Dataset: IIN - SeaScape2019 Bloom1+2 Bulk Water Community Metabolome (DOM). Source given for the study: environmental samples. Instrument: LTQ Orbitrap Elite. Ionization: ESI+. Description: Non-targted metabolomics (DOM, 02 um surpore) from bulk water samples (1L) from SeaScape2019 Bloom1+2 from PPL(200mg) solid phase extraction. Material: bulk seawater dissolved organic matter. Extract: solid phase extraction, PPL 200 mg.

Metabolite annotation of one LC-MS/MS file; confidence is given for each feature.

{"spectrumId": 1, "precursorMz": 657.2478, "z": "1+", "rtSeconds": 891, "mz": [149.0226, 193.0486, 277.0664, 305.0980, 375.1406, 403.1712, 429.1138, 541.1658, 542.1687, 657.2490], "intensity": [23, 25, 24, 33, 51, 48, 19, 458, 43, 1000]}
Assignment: Peaks explained: 541.1658 C26H30NaO11+, 403.1712 C20H28NaO7+, 375.1406 C18H24NaO7+, 305.0980 C14H18NaO6+. Ion C32H42NaO13+, likely [M+Na]+ of C32H42O13; structure open.

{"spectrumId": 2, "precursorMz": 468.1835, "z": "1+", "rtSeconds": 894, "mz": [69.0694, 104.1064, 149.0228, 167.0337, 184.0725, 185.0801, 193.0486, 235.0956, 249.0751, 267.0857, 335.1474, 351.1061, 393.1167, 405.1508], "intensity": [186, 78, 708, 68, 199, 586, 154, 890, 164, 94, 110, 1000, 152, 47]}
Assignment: Assigned ions: 351.1061 C17H19O8+, 235.0956 C13H15O4+, 185.0801 C9H13O4+, 149.0228 C8H5O3+. Ion C22H30NO10+, likely [M+NH4]+ of C22H26O10; structure open.

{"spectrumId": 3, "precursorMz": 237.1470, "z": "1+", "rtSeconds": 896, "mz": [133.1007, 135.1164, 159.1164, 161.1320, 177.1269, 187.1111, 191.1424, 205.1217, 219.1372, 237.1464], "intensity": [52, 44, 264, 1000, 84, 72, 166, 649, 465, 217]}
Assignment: Main product ions: 205.1217 C13H17O2+, 161.1320 C12H17+. Composition C14H21O3+; not identified further.

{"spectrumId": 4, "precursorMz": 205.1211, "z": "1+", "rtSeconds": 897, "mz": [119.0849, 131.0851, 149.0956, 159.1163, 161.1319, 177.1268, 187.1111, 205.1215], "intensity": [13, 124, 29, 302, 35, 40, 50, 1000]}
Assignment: Composition C13H17O2+; not identified further.

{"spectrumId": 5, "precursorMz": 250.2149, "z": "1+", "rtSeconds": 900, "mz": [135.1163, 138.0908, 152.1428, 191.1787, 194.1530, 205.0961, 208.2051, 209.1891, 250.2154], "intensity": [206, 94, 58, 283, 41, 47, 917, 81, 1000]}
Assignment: Fragment formulas: 208.2051 C14H26N+, 191.1787 C14H23+, 138.0908 C8H12NO+, 135.1163 C10H15+. Composition C16H28NO+; not identified further.
